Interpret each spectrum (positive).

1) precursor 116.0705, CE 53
strong (>30%): 55.055 [C4H7+ (loss of CH3NO2)] 58.066 [C3H8N+ (loss of C2H2O2)] 72.081 [C4H10N+ (loss of CO2)]
medium (5-30%): 50.010 57.058 59.050 [C3H7O+ (loss of C2H3NO)] 59.073 76.899 113.991
Interpretation: Composition C5H10NO2+; not identified further. It comes off at 0.0 min.

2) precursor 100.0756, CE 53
strong (>30%): 60.045 [C2H6NO+ (loss of C3H4)]
medium (5-30%): 58.029 [C2H4NO+ (loss of C3H6)] 59.033 75.089
Interpretation: Composition C5H10NO+; not identified further. It comes off at 0.6 min.

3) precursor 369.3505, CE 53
strong (>30%): 55.055 [C4H7+] 67.055 [C5H7+] 69.070 [C5H9+] 79.054 [C6H7+] 81.070 [C6H9+] 91.054 [C7H7+] 92.058 93.070 [C7H9+] 95.086 [C7H11+] 105.070 [C8H9+]
medium (5-30%): 53.039 [C4H5+] 56.058 57.070 [C4H9+] 65.039 [C5H5+] 68.058 80.058 82.073 83.086 [C6H11+] 94.074 95.049 96.089 106.074 107.086 [C8H11+] 109.102 [C8H13+] 110.105 117.070 [C9H9+] 119.086 [C9H11+] 120.089 121.102 [C9H13+] 133.102 [C10H13+] 134.105 135.117 [C10H15+] 147.117 [C11H15+] 148.121 161.133 [C12H17+] 162.136
Interpretation: Composition C27H45+; not identified further. It comes off at 0.9 min.

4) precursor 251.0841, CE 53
strong (>30%): 55.018 [C3H3O+] 91.054 [C7H7+] 95.050 [C6H7O+] 118.066 [C8H8N+] 145.077 [C9H9N2+] 251.086 [precursor]
medium (5-30%): 65.943 142.178
Interpretation: Composition C12H15N2O2S+; not identified further. It comes off at 1.1 min.

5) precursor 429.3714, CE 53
strong (>30%): 91.054 [C7H7+] 165.092 [C10H13O2+] 429.374 [precursor]
medium (5-30%): 55.055 [C4H7+] 57.070 [C4H9+] 65.039 [C5H5+] 67.055 [C5H7+] 71.086 [C5H11+] 79.054 [C6H7+] 81.070 [C6H9+] 93.070 [C7H9+] 95.049 [C6H7O+] 95.086 [C7H11+] 105.070 [C8H9+] 107.049 [C7H7O+] 107.086 [C8H11+] 109.101 [C8H13+] 115.054 [C9H7+] 119.086 [C9H11+] 122.073 [C8H10O+•] 129.070 [C10H9+] 135.081 [C9H11O+] 137.096 [C9H13O+] 149.096 [C10H13O+] 161.060 [C10H9O2+] 163.113 [C11H15O+] 177.092 [C11H13O2+] 191.108 [C12H15O2+]
weak (<5%): 103.055 [C8H7+] 117.070 [C9H9+] 121.102 [C9H13+] 128.062 131.086 [C10H11+] 145.065 [C10H9O+] 175.113 [C12H15O+] 205.123 [C13H17O2+]
Interpretation: Composition C29H49O2+; not identified further. It comes off at 1.1 min.

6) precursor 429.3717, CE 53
strong (>30%): 55.055 [C4H7+] 67.055 [C5H7+] 79.055 [C6H7+] 81.070 [C6H9+] 91.054 [C7H7+] 95.050 [C6H7O+] 105.070 [C8H9+] 165.091 [C10H13O2+]
medium (5-30%): 57.070 [C4H9+] 66.035 354.008 368.812
Interpretation: Best ion formula, uncertain: C29H49O2+. It comes off at 1.3 min.

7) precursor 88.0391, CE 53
strong (>30%): 71.013 [C3H3O2+ (loss of NH3)]
medium (5-30%): 70.066 88.040 [precursor]
Interpretation: Composition C3H6NO2+; not identified further. It comes off at 1.3 min.

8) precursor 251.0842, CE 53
strong (>30%): 71.991 [C2H2NS+] 79.055 [C6H7+] 90.055 [C3H8NO2+] 95.049 [C6H7O+] 103.055 [C8H7+] 105.070 [C8H9+] 107.073 [C7H9N+•] 130.066 [C9H8N+] 164.053 [C9H10NS+ (loss of C3H5NO2)]
medium (5-30%): 55.018 [C3H3O+] 65.926 122.097 [C8H12N+] 235.089
Interpretation: Best ion formula, uncertain: C12H15N2O2S+. This ion alone may not settle the call. It comes off at 1.3 min.

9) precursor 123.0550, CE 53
strong (>30%): 80.050 [C5H6N+ (loss of HNCO)] 96.045 [C5H6NO+ (loss of HCN)] 123.056 [precursor]
medium (5-30%): 53.039 [C4H5+ (loss of C2H2N2O)] 91.952 95.060 [C5H7N2+ (loss of CO)] 95.069
weak (<5%): 75.875 83.049 [C5H7O+ (loss of CN2)] 91.948
Interpretation: Composition C6H7N2O+; not identified further. Likely class: Pyridines and derivatives. It comes off at 1.7 min.

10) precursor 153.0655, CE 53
strong (>30%): 92.050 [C6H6N+ (loss of CH3NO2)]
medium (5-30%): 53.039 [C4H5+] 67.018 [C4H3O+ (loss of C3H6N2O)] 80.050 [C5H6N+ (loss of C2H3NO2)] 84.045 [C4H6NO+ (loss of C3H3NO)] 95.013 [C5H3O2+ (loss of C2H6N2)] 108.045 [C6H6NO+ (loss of CH3NO)] 153.066 [precursor]
weak (<5%): 53.003 [C3HO+] 68.050 [C4H6N+ (loss of C3H3NO2)] 96.045 110.060
Interpretation: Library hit: Cn1ccc(=O)c(C(=N)O)c1; C7H8N2O2; [M+H]+. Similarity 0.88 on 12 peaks. It comes off at 1.7 min.

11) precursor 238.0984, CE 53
strong (>30%): 125.016 [C7H6Cl+]
medium (5-30%): 89.039 [C7H5+] 115.055 [C9H7+] 116.063 128.062 [C10H8+•] 129.070 [C10H9+] 163.032 [C10H8Cl+ (loss of C3H9NO)] 207.057 220.090 238.100 [precursor]
weak (<5%): 99.000 [C5H4Cl+] 131.988 179.063
Interpretation: Level 3: C13H16ClNO | [M+H]+ | Ketamine or isomer | CNC1(c2ccccc2Cl)CCCCC1=O. (Benzenoids / Benzene and substituted derivatives). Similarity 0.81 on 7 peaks. It comes off at 2.1 min.

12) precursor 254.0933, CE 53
strong (>30%): 115.055 [C9H7+] 125.016 [C7H6Cl+] 128.062 [C10H8+•] 141.070 [C11H9+] 142.078 [C11H10+•] 254.095 [precursor]
medium (5-30%): 89.039 [C7H5+] 102.047 [C8H6+•] 103.055 [C8H7+] 116.062 [C9H8+•] 129.045 129.070 [C10H9+] 137.015 [C8H6Cl+] 144.058 [C7H11ClN+] 145.065 [C10H9O+] 149.016 [C9H6Cl+] 152.027 [C8H7ClN+] 152.062 [C12H8+•] 155.060 162.024 [C10H7Cl+•] 163.031 [C10H8Cl+ (loss of C3H9NO2)] 169.065 170.073 [C9H13ClN+ (loss of C4H4O2)] 177.047 [C11H10Cl+ (loss of C2H7NO2)] 179.026 [C10H8ClO+ (loss of C3H9NO)] 205.042 [C12H10ClO+ (loss of CH7NO)] 223.053 [C12H12ClO2+ (loss of CH5N)] 236.085 [C13H15ClNO+ (loss of H2O)]
weak (<5%): 55.018 65.039 [C5H5+] 75.023 91.054 [C7H7+] 119.049 [C8H7O+] 127.054 131.049 218.074
Interpretation: Likely formula C13H16ClNO2 ([M+H]+, ion C13H17ClNO2+). It comes off at 2.2 min.
Possible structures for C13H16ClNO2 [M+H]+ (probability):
  4-Hydroxyketamine, CNC1(c2ccccc2Cl)CC(O)CCC1=O, p=0.13
  Cyclohexanone, 2-(2-chlorophenyl)-6-hydroxy-2-(methylamino), CNC1(c2ccccc2Cl)CCCC(O)C1=O, p=0.12
  CNC1(c2ccccc2Cl)CCC(O)CC1=O, p=0.09
  other, p=0.66

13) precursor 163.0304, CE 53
strong (>30%): 128.062 [C10H8+•] 163.031 [precursor]
medium (5-30%): 102.047 127.054 [C10H7+ (loss of HCl)] 145.065 155.061
weak (<5%): 78.047 95.049 126.047
Interpretation: Likely formula C10H7Cl ([M+H]+, ion C10H8Cl+). It comes off at 2.3 min.
Possible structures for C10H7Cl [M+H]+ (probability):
  1-Chloronaphthalene, Clc1cccc2ccccc12, p=0.30
  2-Chloronaphthalene, Clc1ccc2ccccc2c1, p=0.10
  other, p=0.60

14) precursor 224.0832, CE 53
strong (>30%): 125.016 [C7H6Cl+ (loss of C5H9NO)]
medium (5-30%): 89.039 115.054 [C9H7+] 116.062 128.062 129.070 [C10H9+ (loss of C2H6ClNO)] 153.070 179.062 [C11H12Cl+ (loss of CH3NO)] 207.058 [C12H12ClO+ (loss of NH3)] 224.084 [precursor]
weak (<5%): 67.055 [C5H7+] 90.047 95.049 [C6H7O+] 99.000 141.010 [C7H6ClO+ (loss of C5H9N)] 151.031 [C9H8Cl+ (loss of C3H7NO)] 152.062 154.078 163.031 [C10H8Cl+ (loss of C2H7NO)] 165.010 [C9H6ClO+ (loss of C3H9N)] 206.074 [C12H13ClN+ (loss of H2O)]
Interpretation: C12H14ClNO, [M+H]+: Norketamine or an isomer (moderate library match). C1(N)(c2ccccc2Cl)CCCCC1=O. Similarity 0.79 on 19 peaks. It comes off at 2.4 min.

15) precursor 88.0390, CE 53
strong (>30%): 71.013 [C3H3O2+ (loss of NH3)]
medium (5-30%): 70.065 88.039 [precursor]
weak (<5%): 58.066 60.081
Interpretation: Composition C3H6NO2+; not identified further. It comes off at 2.4 min.

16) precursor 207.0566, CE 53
strong (>30%): 125.016 [C7H6Cl+ (loss of C5H6O)]
medium (5-30%): 67.055 [C5H7+] 89.039 [C7H5+] 95.049 [C6H7O+] 99.000 [C5H4Cl+] 102.047 115.055 [C9H7+ (loss of C3H5ClO)] 116.062 [C9H8+•] 128.062 [C10H8+•] 129.070 [C10H9+ (loss of C2H3ClO)] 138.995 [C7H4ClO+ (loss of C5H8)] 141.011 [C7H6ClO+ (loss of C5H6)] 153.070 [C12H9+ (loss of H3ClO)] 165.011 [C9H6ClO+ (loss of C3H6)] 179.063 [C11H12Cl+ (loss of CO)] 207.058 [precursor]
weak (<5%): 53.039 65.039 75.023 90.047 113.015 129.010 137.015 139.006 151.031 152.062 154.078 163.031 [C10H8Cl+ (loss of C2H4O)]
Interpretation: Composition C12H12ClO+; not identified further. It comes off at 2.5 min.
Possible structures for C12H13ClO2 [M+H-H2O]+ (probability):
  2-(2-chlorophenyl)-2-hydroxycyclohexan-1-one, O=C1CCCCC1(O)c1ccccc1Cl, p=0.15
  other, p=0.85

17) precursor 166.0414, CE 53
strong (>30%): 125.016 [C7H6Cl+ (loss of C2H3N)]
medium (5-30%): 89.039 [C7H5+ (loss of C2H4ClN)] 90.047 [C7H6+•] 99.000 [C5H4Cl+ (loss of C4H5N)]
weak (<5%): 63.023 [C5H3+] 65.039
Interpretation: Composition C9H9ClN+; not identified further. Likely class: Benzene and substituted derivatives. It comes off at 2.5 min.

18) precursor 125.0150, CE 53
strong (>30%): 89.039 [C7H5+ (loss of HCl)] 125.016 [precursor]
medium (5-30%): 63.023 [C5H3+ (loss of C2H3Cl)] 67.890 69.018 90.047 [C7H6+•] 99.000 [C5H4Cl+ (loss of C2H2)] 110.013
Interpretation: Composition C7H6Cl+; not identified further. It comes off at 2.5 min.

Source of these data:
Organism: Rattus norvegicus
Acquired on: Thermo Q Exactive Orbitrap
Study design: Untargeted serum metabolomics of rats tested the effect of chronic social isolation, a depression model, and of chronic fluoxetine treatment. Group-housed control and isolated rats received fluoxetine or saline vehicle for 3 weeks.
Time: 3 weeks treatment
Material: serum
Treatment: vehicle (saline)
Health: control (group housed)
Run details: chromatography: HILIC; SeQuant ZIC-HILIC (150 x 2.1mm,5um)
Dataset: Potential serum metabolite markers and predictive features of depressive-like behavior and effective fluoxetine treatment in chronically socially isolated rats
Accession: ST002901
